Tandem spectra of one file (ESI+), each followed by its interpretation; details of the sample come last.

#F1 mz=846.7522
mz:93.0695 ab:5 <C7H9+>
mz:95.0851 ab:25 <C7H11+>
mz:97.1007 ab:7 <C7H13+>
mz:107.0852 ab:6 <C8H11+>
mz:109.1009 ab:19 <C8H13+>
mz:111.1165 ab:4 <C8H15+>
mz:121.1010 ab:14 <C9H13+>
mz:123.1166 ab:13 <C9H15+>
mz:133.1011 ab:3
mz:135.1166 ab:11 <C10H15+>
mz:137.1322 ab:6 <C10H17+>
mz:147.1169 ab:3
mz:149.1322 ab:5 <C11H17+>
mz:151.1481 ab:3
mz:161.1324 ab:4
mz:163.1479 ab:4 <C12H19+>
mz:175.1477 ab:3
mz:211.2054 ab:8 <C14H27O+>
mz:219.2110 ab:3
mz:237.2207 ab:7 <C16H29O+>
mz:239.2364 ab:6 <C16H31O+>
mz:245.2258 ab:5 <C18H29+>
mz:247.2413 ab:4
mz:261.2209 ab:3
mz:263.2366 ab:13 <C18H31O+>
mz:265.2520 ab:11 <C18H33O+>
mz:313.2729 ab:5 <C19H37O3+>
mz:337.2744 ab:3
mz:339.2890 ab:3
mz:547.4711 ab:59 <C35H63O4+>
mz:549.4868 ab:100 <C35H65O4+>
mz:551.5020 ab:10 <C35H67O4+>
mz:573.4872 ab:54 <C37H65O4+>
mz:575.5027 ab:44 <C37H67O4+>
mz:577.5192 ab:3
mz:601.5186 ab:54 <C39H69O4+>
Annotation: Lipid: TG 50:3 (C53H96O6, [M+NH4]+). Retention time: 1633 s.

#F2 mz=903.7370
mz:95.0853 ab:2 <C7H11+>
mz:109.1009 ab:1 <C8H13+>
mz:121.1009 ab:1 <C9H13+>
mz:123.1170 ab:1 <C9H15+>
mz:135.1173 ab:1 <C10H15+>
mz:149.1316 ab:1
mz:263.2369 ab:1 <C18H31O+>
mz:265.2523 ab:1 <C18H33O+>
mz:303.2295 ab:1 <C18H32NaO2+>
mz:575.5062 ab:1
mz:597.4891 ab:1 <C39H65O4+>
mz:599.5034 ab:10 <C39H67O4+>
mz:601.5193 ab:13 <C39H69O4+>
mz:603.5329 ab:3
mz:621.4855 ab:14
mz:623.5012 ab:15
mz:625.5170 ab:3
mz:647.5002 ab:1 <C41H68NaO4+>
mz:903.7407 ab:100 <C57H100NaO6+ precursor>
Annotation: C57H100NaO6+; most likely C57H100O6 as [M+Na]+. No structure assigned. Class: Glycerolipids. Retention time: 1636 s.

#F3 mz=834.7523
mz:93.0695 ab:4
mz:95.0852 ab:36 <C7H11+>
mz:97.1009 ab:13 <C7H13+>
mz:107.0852 ab:6 <C8H11+>
mz:109.1009 ab:29 <C8H13+>
mz:111.1166 ab:11 <C8H15+>
mz:121.1011 ab:12 <C9H13+>
mz:123.1166 ab:21 <C9H15+>
mz:125.1324 ab:3
mz:135.1167 ab:16 <C10H15+>
mz:137.1323 ab:12 <C10H17+>
mz:149.1324 ab:7 <C11H17+>
mz:151.1479 ab:5 <C11H19+>
mz:163.1482 ab:5 <C12H19+>
mz:211.2051 ab:4
mz:225.2207 ab:5 <C15H29O+>
mz:237.2211 ab:8 <C16H29O+>
mz:239.2369 ab:9 <C16H31O+>
mz:245.2248 ab:3
mz:247.2417 ab:5 <C18H31+>
mz:251.2370 ab:6 <C17H31O+>
mz:263.2367 ab:11 <C18H31O+>
mz:265.2522 ab:13 <C18H33O+>
mz:299.2578 ab:4 <C18H35O3+>
mz:313.2733 ab:5 <C19H37O3+>
mz:535.4716 ab:95 <C34H63O4+>
mz:537.4871 ab:100 <C34H65O4+>
mz:547.4715 ab:15 <C35H63O4+>
mz:549.4874 ab:39 <C35H65O4+>
mz:561.4877 ab:100 <C36H65O4+>
mz:563.5029 ab:45 <C36H67O4+>
mz:575.5033 ab:93 <C37H67O4+>
mz:577.5172 ab:8 <C37H69O4+>
mz:589.5189 ab:34 <C38H69O4+>
mz:591.5352 ab:3
mz:603.5344 ab:10 <C39H71O4+>
Annotation: triacylglycerol; TG 49:2; C52H96O6; [M+NH4]+. Only the total of carbons and double bonds is known. Retention time: 1639 s.

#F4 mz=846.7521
mz:91.0539 ab:4 <C7H7+>
mz:93.0695 ab:9 <C7H9+>
mz:95.0852 ab:23 <C7H11+>
mz:97.1009 ab:7 <C7H13+>
mz:107.0853 ab:7 <C8H11+>
mz:109.1009 ab:18 <C8H13+>
mz:111.1165 ab:4
mz:119.0854 ab:3
mz:121.1010 ab:12 <C9H13+>
mz:123.1166 ab:10 <C9H15+>
mz:133.1013 ab:4
mz:135.1168 ab:9 <C10H15+>
mz:137.1322 ab:6 <C10H17+>
mz:147.1162 ab:4
mz:149.1323 ab:5 <C11H17+>
mz:151.1481 ab:3
mz:161.1324 ab:3
mz:163.1480 ab:9 <C12H19+>
mz:173.1326 ab:4
mz:221.2262 ab:3
mz:237.2206 ab:3
mz:239.2367 ab:17 <C16H31O+>
mz:243.2105 ab:8 <C18H27+>
mz:261.2209 ab:13 <C18H29O+>
mz:263.2364 ab:4
mz:265.2522 ab:4
mz:313.2733 ab:25 <C19H37O3+>
mz:523.4708 ab:3
mz:545.4552 ab:3
mz:547.4713 ab:17 <C35H63O4+>
mz:549.4871 ab:32 <C35H65O4+>
mz:551.5027 ab:76 <C35H67O4+>
mz:573.4871 ab:100 <C37H65O4+>
mz:575.5027 ab:19 <C37H67O4+>
mz:577.5182 ab:6 <C37H69O4+>
mz:601.5182 ab:15 <C39H69O4+>
Annotation: triacylglycerol; TG 50:3; C53H96O6; [M+NH4]+. Retention time: 1642 s.

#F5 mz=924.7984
mz:91.0539 ab:26 <C7H7+>
mz:93.0696 ab:24 <C7H9+>
mz:95.0853 ab:60 <C7H11+>
mz:97.1010 ab:14 <C7H13+>
mz:105.0697 ab:23 <C8H9+>
mz:107.0853 ab:18 <C8H11+>
mz:109.1010 ab:39 <C8H13+>
mz:117.0698 ab:13 <C9H9+>
mz:119.0854 ab:29 <C9H11+>
mz:121.1011 ab:35 <C9H13+>
mz:123.1167 ab:22 <C9H15+>
mz:131.0855 ab:29 <C10H11+>
mz:133.1012 ab:29 <C10H13+>
mz:135.1169 ab:30 <C10H15+>
mz:145.1011 ab:18 <C11H13+>
mz:147.1169 ab:17 <C11H15+>
mz:149.1325 ab:15 <C11H17+>
mz:159.1168 ab:17 <C12H15+>
mz:161.1325 ab:16 <C12H17+>
mz:173.1327 ab:12 <C13H17+>
mz:201.1637 ab:18 <C15H21+>
mz:203.1794 ab:17 <C15H23+>
mz:239.2369 ab:18 <C16H31O+>
mz:263.2371 ab:14 <C18H31O+>
mz:265.2525 ab:24 <C18H33O+>
mz:313.2531 ab:18 <C22H33O+>
mz:313.2744 ab:18 <C19H37O3+>
mz:315.2677 ab:17 <C22H35O+>
mz:339.2892 ab:28 <C21H39O3+>
mz:575.5038 ab:74 <C37H67O4+>
mz:577.5186 ab:72 <C37H69O4+>
mz:601.5193 ab:22 <C39H69O4+>
mz:603.5342 ab:29 <C39H71O4+>
mz:625.5190 ab:73 <C41H69O4+>
mz:627.5343 ab:55 <C41H71O4+>
mz:651.5344 ab:100 <C43H71O4+>
Annotation: triacylglycerol; TG 56:6; C59H102O6; [M+NH4]+. Only the total of carbons and double bonds is known. Retention time: 1645 s.

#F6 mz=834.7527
mz:93.0696 ab:4
mz:95.0852 ab:25 <C7H11+>
mz:97.1009 ab:7 <C7H13+>
mz:107.0850 ab:3
mz:109.1009 ab:17 <C8H13+>
mz:111.1168 ab:5 <C8H15+>
mz:121.1011 ab:10 <C9H13+>
mz:123.1166 ab:14 <C9H15+>
mz:135.1167 ab:9 <C10H15+>
mz:137.1323 ab:8 <C10H17+>
mz:149.1319 ab:4
mz:151.1478 ab:5 <C11H19+>
mz:161.1323 ab:3
mz:163.1478 ab:4
mz:205.1946 ab:3
mz:225.2212 ab:10 <C15H29O+>
mz:239.2368 ab:11 <C16H31O+>
mz:245.2259 ab:4
mz:247.2421 ab:3
mz:263.2368 ab:13 <C18H31O+>
mz:265.2523 ab:5 <C18H33O+>
mz:299.2583 ab:5 <C18H35O3+>
mz:313.2734 ab:14 <C19H37O3+>
mz:339.2893 ab:8 <C21H39O3+>
mz:535.4716 ab:27 <C34H63O4+>
mz:537.4871 ab:100 <C34H65O4+>
mz:547.4719 ab:12 <C35H63O4+>
mz:549.4874 ab:11 <C35H65O4+>
mz:561.4878 ab:82 <C36H65O4+>
mz:563.5040 ab:12 <C36H67O4+>
mz:570.5470 ab:2
mz:575.5032 ab:75 <C37H67O4+>
mz:577.5190 ab:24 <C37H69O4+>
mz:589.5178 ab:14 <C38H69O4+>
mz:592.5313 ab:3
mz:834.7554 ab:12 <C52H100NO6+ precursor>
Annotation: [M+NH4]+ of TG 49:2, C52H96O6 (rule-based lipid annotation). Retention time: 1648 s.

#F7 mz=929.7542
mz:95.0854 ab:1 <C7H11+>
mz:97.1009 ab:1
mz:109.1010 ab:1 <C8H13+>
mz:121.1011 ab:1 <C9H13+>
mz:135.1167 ab:1
mz:265.2527 ab:1 <C18H33O+>
mz:327.2296 ab:1 <C20H32NaO2+>
mz:339.2894 ab:2 <C21H39O3+>
mz:353.2448 ab:1 <C22H34NaO2+>
mz:575.5038 ab:1 <C37H67O4+>
mz:577.5186 ab:4 <C37H69O4+>
mz:597.4846 ab:2
mz:599.5006 ab:3
mz:601.5212 ab:1
mz:603.5343 ab:4 <C39H71O4+>
mz:623.5012 ab:1
mz:625.5179 ab:11
mz:626.5229 ab:1
mz:627.5347 ab:1 <C41H71O4+>
mz:647.5011 ab:15
mz:648.5052 ab:2
mz:649.5175 ab:2
mz:651.5345 ab:5 <C43H71O4+>
mz:673.5165 ab:8 <C43H70NaO4+>
mz:674.5222 ab:1
mz:929.7572 ab:100 <C59H102NaO6+ precursor>
Annotation: Best ion formula, uncertain: C59H102NaO6+. Retention time: 1648 s.

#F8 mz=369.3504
mz:95.0853 ab:8 <C7H11+>
mz:97.1009 ab:3 <C7H13+>
mz:107.0854 ab:3 <C8H11+>
mz:109.1010 ab:11 <C8H13+>
mz:111.1168 ab:3 <C8H15+>
mz:119.0855 ab:2 <C9H11+>
mz:121.1011 ab:5 <C9H13+>
mz:123.1167 ab:6 <C9H15+>
mz:133.1011 ab:4 <C10H13+>
mz:135.1168 ab:15 <C10H15+>
mz:137.1324 ab:2 <C10H17+>
mz:147.1168 ab:22 <C11H15+>
mz:149.1325 ab:8 <C11H17+>
mz:161.1324 ab:20 <C12H17+>
mz:163.1479 ab:4 <C12H19+>
mz:175.1480 ab:10 <C13H19+>
mz:177.1638 ab:3 <C13H21+>
mz:189.1639 ab:6 <C14H21+>
mz:193.1950 ab:3 <C14H25+>
mz:201.1637 ab:3 <C15H21+>
mz:203.1793 ab:6 <C15H23+>
mz:205.1951 ab:3 <C15H25+>
mz:215.1793 ab:8 <C16H23+>
mz:217.1949 ab:4 <C16H25+>
mz:219.2107 ab:3 <C16H27+>
mz:229.1949 ab:5 <C17H25+>
mz:233.2263 ab:6 <C17H29+>
mz:243.2105 ab:8 <C18H27+>
mz:245.2258 ab:2 <C18H29+>
mz:247.2421 ab:4 <C18H31+>
mz:257.2263 ab:6 <C19H29+>
mz:259.2418 ab:8 <C19H31+>
mz:273.2574 ab:5 <C20H33+ loss of C7H12>
mz:287.2729 ab:6 <C21H35+ loss of C6H10>
mz:313.2884 ab:2 <C23H37+ loss of C4H8>
mz:369.3515 ab:100 <C27H45+ precursor>
Annotation: The ion is C27H45+. Class: Steroids and steroid derivatives. Retention time: 1651 s.

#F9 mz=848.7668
mz:93.0695 ab:2
mz:95.0852 ab:12 <C7H11+>
mz:97.1009 ab:6 <C7H13+>
mz:107.0852 ab:2
mz:109.1009 ab:9 <C8H13+>
mz:111.1167 ab:4 <C8H15+>
mz:121.1011 ab:8 <C9H13+>
mz:123.1166 ab:6 <C9H15+>
mz:135.1167 ab:8 <C10H15+>
mz:137.1324 ab:4
mz:149.1323 ab:5 <C11H17+>
mz:151.1480 ab:2
mz:153.1271 ab:2
mz:163.1481 ab:2
mz:165.1638 ab:2
mz:211.2055 ab:3
mz:219.2103 ab:2
mz:237.2211 ab:6 <C16H29O+>
mz:239.2366 ab:4
mz:247.2419 ab:5 <C18H31+>
mz:265.2523 ab:15 <C18H33O+>
mz:311.2589 ab:1
mz:313.2742 ab:1
mz:339.2890 ab:3
mz:549.4872 ab:100 <C35H65O4+>
mz:551.5018 ab:2
mz:575.5034 ab:41 <C37H67O4+>
mz:577.5182 ab:32 <C37H69O4+>
mz:603.5344 ab:31 <C39H71O4+>
Annotation: Level 3: TG 50:2 | C53H98O6 | [M+NH4]+. Retention time: 1652 s.

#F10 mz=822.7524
mz:93.0696 ab:1
mz:95.0852 ab:16 <C7H11+>
mz:97.1009 ab:7 <C7H13+>
mz:109.1009 ab:14 <C8H13+>
mz:111.1166 ab:6 <C8H15+>
mz:121.1010 ab:5 <C9H13+>
mz:123.1165 ab:7 <C9H15+>
mz:135.1167 ab:5 <C10H15+>
mz:137.1324 ab:5 <C10H17+>
mz:149.1321 ab:3
mz:151.1480 ab:2
mz:165.1637 ab:2
mz:193.1953 ab:2
mz:211.2054 ab:11 <C14H27O+>
mz:221.2269 ab:1
mz:237.2216 ab:2
mz:239.2365 ab:10 <C16H31O+>
mz:247.2421 ab:3
mz:265.2524 ab:12 <C18H33O+>
mz:285.2423 ab:2
mz:313.2730 ab:3
mz:339.2874 ab:2
mz:521.4561 ab:3
mz:523.4713 ab:93 <C33H63O4+>
mz:549.4871 ab:100 <C35H65O4+>
mz:551.5031 ab:10 <C35H67O4+>
mz:577.5181 ab:75 <C37H69O4+>
mz:605.5552 ab:2
Annotation: triacylglycerol; TG 48:1; C51H96O6; [M+NH4]+. Retention time: 1653 s.

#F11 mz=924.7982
mz:91.0538 ab:26 <C7H7+>
mz:93.0694 ab:13 <C7H9+>
mz:95.0852 ab:28 <C7H11+>
mz:97.1008 ab:8 <C7H13+>
mz:105.0696 ab:19 <C8H9+>
mz:107.0853 ab:11 <C8H11+>
mz:109.1009 ab:19 <C8H13+>
mz:117.0698 ab:13 <C9H9+>
mz:119.0854 ab:23 <C9H11+>
mz:121.1010 ab:22 <C9H13+>
mz:123.1167 ab:10 <C9H15+>
mz:129.0697 ab:7 <C10H9+>
mz:131.0854 ab:16 <C10H11+>
mz:133.1012 ab:21 <C10H13+>
mz:135.1168 ab:15 <C10H15+>
mz:145.1011 ab:8 <C11H13+>
mz:147.1167 ab:13 <C11H15+>
mz:161.1325 ab:11 <C12H17+>
mz:171.1167 ab:10 <C13H15+>
mz:175.1479 ab:9 <C13H19+>
mz:185.1324 ab:9 <C14H17+>
mz:189.1641 ab:7 <C14H21+>
mz:201.1635 ab:8 <C15H21+>
mz:203.1793 ab:38 <C15H23+>
mz:265.2525 ab:11 <C18H33O+>
mz:269.2262 ab:18 <C20H29+>
mz:287.2366 ab:10 <C20H31O+>
mz:337.2730 ab:17 <C21H37O3+>
mz:339.2890 ab:23 <C21H39O3+>
mz:341.3044 ab:26 <C21H41O3+>
mz:577.5185 ab:18 <C37H69O4+>
mz:603.5344 ab:100 <C39H71O4+>
mz:623.5044 ab:14 <C41H67O4+>
mz:625.5192 ab:22 <C41H69O4+>
mz:627.5333 ab:17 <C41H71O4+>
mz:651.5341 ab:11 <C43H71O4+>
Annotation: [M+NH4]+ of TG 56:6, C59H102O6 (rule-based lipid annotation). Retention time: 1655 s.

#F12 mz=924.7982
mz:269.2213 ab:3
mz:287.2328 ab:7
mz:313.3073 ab:1
mz:337.2828 ab:1
mz:339.3402 ab:2
mz:341.3176 ab:3
mz:577.5162 ab:15 <C37H69O4+>
mz:601.5230 ab:4
mz:603.5443 ab:100
mz:605.4875 ab:5
mz:623.5148 ab:18
mz:625.5186 ab:19 <C41H69O4+>
mz:627.5399 ab:15
mz:651.5309 ab:8 <C43H71O4+>
mz:889.7411 ab:6
mz:907.7447 ab:73
Annotation: The ion is C59H106NO6+. Class: Glycerolipids. Retention time: 1655 s.

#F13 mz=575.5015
mz:91.0538 ab:3 <C7H7+>
mz:93.0695 ab:6 <C7H9+>
mz:95.0852 ab:40 <C7H11+>
mz:97.1009 ab:9 <C7H13+>
mz:99.0802 ab:1
mz:105.0696 ab:2 <C8H9+>
mz:107.0853 ab:6 <C8H11+>
mz:109.1010 ab:28 <C8H13+>
mz:111.0804 ab:1
mz:111.1167 ab:4 <C8H15+>
mz:119.0855 ab:3 <C9H11+>
mz:121.1011 ab:11 <C9H13+>
mz:123.1167 ab:19 <C9H15+>
mz:125.1324 ab:1
mz:133.1011 ab:5 <C10H13+>
mz:135.1167 ab:9 <C10H15+>
mz:137.1324 ab:10 <C10H17+>
mz:147.1167 ab:5 <C11H15+>
mz:149.1324 ab:7 <C11H17+>
mz:151.1481 ab:5 <C11H19+>
mz:153.1271 ab:2
mz:161.1324 ab:6 <C12H17+>
mz:163.1480 ab:6 <C12H19+>
mz:165.1635 ab:2 <C12H21+>
mz:175.1480 ab:5 <C13H19+>
mz:177.1634 ab:2 <C13H21+>
mz:189.1642 ab:2 <C14H21+>
mz:221.2264 ab:2 <C16H29+>
mz:237.2214 ab:2 <C16H29O+>
mz:239.2367 ab:11 <C16H31O+>
mz:245.2261 ab:6 <C18H29+>
mz:263.2368 ab:19 <C18H31O+>
mz:265.2527 ab:2 <C18H33O+>
mz:313.2731 ab:3 <C19H37O3+>
mz:319.2625 ab:1
mz:575.5033 ab:100 <C37H67O4+ precursor>
Annotation: The ion is C37H67O4+. Class: Glycerolipids. Retention time: 1659 s.

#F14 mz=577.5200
mz:93.0696 ab:4 <C7H9+>
mz:95.0853 ab:36 <C7H11+>
mz:96.0885 ab:2
mz:97.0646 ab:1
mz:97.1009 ab:15 <C7H13+>
mz:99.0803 ab:1
mz:107.0854 ab:5 <C8H11+>
mz:109.1010 ab:26 <C8H13+>
mz:110.1044 ab:2
mz:111.0803 ab:2 <C7H11O+>
mz:111.1167 ab:7 <C8H15+>
mz:121.1011 ab:14 <C9H13+>
mz:123.1167 ab:13 <C9H15+>
mz:124.1202 ab:1
mz:125.0960 ab:1
mz:125.1324 ab:2 <C9H17+>
mz:135.1168 ab:14 <C10H15+>
mz:137.1324 ab:7 <C10H17+>
mz:139.1118 ab:1
mz:149.1324 ab:8 <C11H17+>
mz:151.1480 ab:4 <C11H19+>
mz:153.1272 ab:2 <C10H17O+>
mz:163.1480 ab:4 <C12H19+>
mz:165.1636 ab:4 <C12H21+>
mz:177.1637 ab:1
mz:179.1794 ab:1
mz:191.1792 ab:1
mz:221.2264 ab:3 <C16H29+>
mz:239.2369 ab:11 <C16H31O+>
mz:240.2404 ab:1
mz:247.2423 ab:7 <C18H31+>
mz:263.2369 ab:2 <C18H31O+>
mz:264.2407 ab:2
mz:265.2526 ab:15 <C18H33O+>
mz:313.2724 ab:1
mz:577.5179 ab:100 <C37H69O4+ precursor>
Annotation: The ion is C37H69O4+. Class: Glycerolipids. Retention time: 1659 s.

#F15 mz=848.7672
mz:93.0694 ab:1
mz:95.0852 ab:14 <C7H11+>
mz:97.1008 ab:5 <C7H13+>
mz:107.0853 ab:2
mz:109.1009 ab:10 <C8H13+>
mz:111.1165 ab:2
mz:121.1011 ab:4
mz:123.1166 ab:7 <C9H15+>
mz:125.1326 ab:1
mz:133.1009 ab:1
mz:135.1168 ab:4
mz:137.1323 ab:4
mz:149.1324 ab:2
mz:151.1479 ab:2
mz:161.1321 ab:1
mz:163.1474 ab:1
mz:165.1636 ab:1
mz:175.1477 ab:1
mz:211.2052 ab:1
mz:221.2265 ab:2
mz:237.2215 ab:2
mz:239.2366 ab:12 <C16H31O+>
mz:245.2264 ab:2
mz:247.2430 ab:1
mz:263.2365 ab:7 <C18H31O+>
mz:265.2520 ab:3
mz:313.2733 ab:5 <C19H37O3+>
mz:339.2880 ab:1
mz:547.4715 ab:3
mz:549.4872 ab:22 <C35H65O4+>
mz:551.5025 ab:58 <C35H67O4+>
mz:575.5029 ab:100 <C37H67O4+>
mz:577.5177 ab:12 <C37H69O4+>
mz:603.5336 ab:9 <C39H71O4+>
Annotation: triacylglycerol; TG 50:2; C53H98O6; [M+NH4]+. Retention time: 1663 s.

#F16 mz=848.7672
mz:263.2818 ab:2
mz:313.3384 ab:2
mz:547.4719 ab:4
mz:549.4995 ab:28
mz:551.4970 ab:86
mz:575.4883 ab:100 <C36H65NO4+•>
mz:577.4671 ab:14 <C35H63NO5+•>
mz:603.5354 ab:9 <C39H71O4+>
mz:813.7952 ab:2
mz:831.7422 ab:8 <C53H99O6+ loss of NH3>
Annotation: The ion is C53H102NO6+. Class: Glycerolipids. Retention time: 1663 s.

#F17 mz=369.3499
mz:95.0853 ab:5 <C7H11+>
mz:97.1009 ab:2 <C7H13+>
mz:107.0854 ab:1 <C8H11+>
mz:109.1010 ab:6 <C8H13+>
mz:111.1166 ab:2 <C8H15+>
mz:121.1011 ab:3 <C9H13+>
mz:123.1168 ab:3 <C9H15+>
mz:133.1012 ab:2 <C10H13+>
mz:135.1169 ab:10 <C10H15+>
mz:137.1324 ab:2 <C10H17+>
mz:147.1169 ab:14 <C11H15+>
mz:149.1325 ab:6 <C11H17+>
mz:161.1325 ab:13 <C12H17+>
mz:163.1481 ab:3 <C12H19+>
mz:165.1636 ab:1 <C12H21+>
mz:175.1481 ab:6 <C13H19+>
mz:179.1792 ab:2 <C13H23+>
mz:189.1638 ab:5 <C14H21+>
mz:193.1951 ab:2 <C14H25+>
mz:201.1640 ab:2 <C15H21+>
mz:203.1795 ab:4 <C15H23+>
mz:205.1951 ab:2 <C15H25+>
mz:215.1794 ab:5 <C16H23+>
mz:217.1952 ab:2 <C16H25+>
mz:219.2107 ab:2 <C16H27+>
mz:229.1949 ab:3 <C17H25+>
mz:233.2266 ab:4 <C17H29+>
mz:243.2107 ab:7 <C18H27+>
mz:245.2265 ab:2 <C18H29+>
mz:247.2421 ab:2 <C18H31+>
mz:257.2264 ab:5 <C19H29+>
mz:259.2420 ab:6 <C19H31+>
mz:261.2573 ab:1 <C19H33+>
mz:273.2577 ab:3 <C20H33+ loss of C7H12>
mz:287.2732 ab:4 <C21H35+ loss of C6H10>
mz:369.3517 ab:100 <C27H45+ precursor>
Annotation: The ion is C27H45+. Class: Steroids and steroid derivatives. Retention time: 1665 s.

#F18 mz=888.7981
mz:93.0695 ab:3
mz:95.0852 ab:19 <C7H11+>
mz:97.1009 ab:9 <C7H13+>
mz:107.0854 ab:4
mz:109.1010 ab:14 <C8H13+>
mz:111.1166 ab:5 <C8H15+>
mz:121.1010 ab:10 <C9H13+>
mz:123.1166 ab:9 <C9H15+>
mz:133.1012 ab:2
mz:135.1167 ab:9 <C10H15+>
mz:137.1324 ab:5 <C10H17+>
mz:147.1167 ab:1
mz:149.1324 ab:5 <C11H17+>
mz:151.1480 ab:3
mz:153.1272 ab:2
mz:161.1321 ab:2
mz:163.1480 ab:3
mz:165.1637 ab:3
mz:175.1479 ab:2
mz:177.1638 ab:1
mz:233.2269 ab:2
mz:235.2405 ab:1
mz:245.2261 ab:3
mz:247.2419 ab:5 <C18H31+>
mz:251.2369 ab:3
mz:263.2367 ab:8 <C18H31O+>
mz:265.2523 ab:15 <C18H33O+>
mz:327.2895 ab:3
mz:337.2725 ab:1
mz:339.2893 ab:4 <C21H39O3+>
mz:575.5034 ab:4
mz:589.5188 ab:100 <C38H69O4+>
mz:591.5342 ab:59 <C38H71O4+>
mz:601.5189 ab:54 <C39H69O4+>
mz:603.5342 ab:25 <C39H71O4+>
mz:615.5335 ab:3
Annotation: Level 3: TG 53:3 | C56H102O6 | [M+NH4]+. Retention time: 1667 s.

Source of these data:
Organism or sample type: Homo sapiens
Instrument: LTQ Velos ETD
Material: blood plasma
Method: LC-MS/MS lipidomics, positive mode
Clinical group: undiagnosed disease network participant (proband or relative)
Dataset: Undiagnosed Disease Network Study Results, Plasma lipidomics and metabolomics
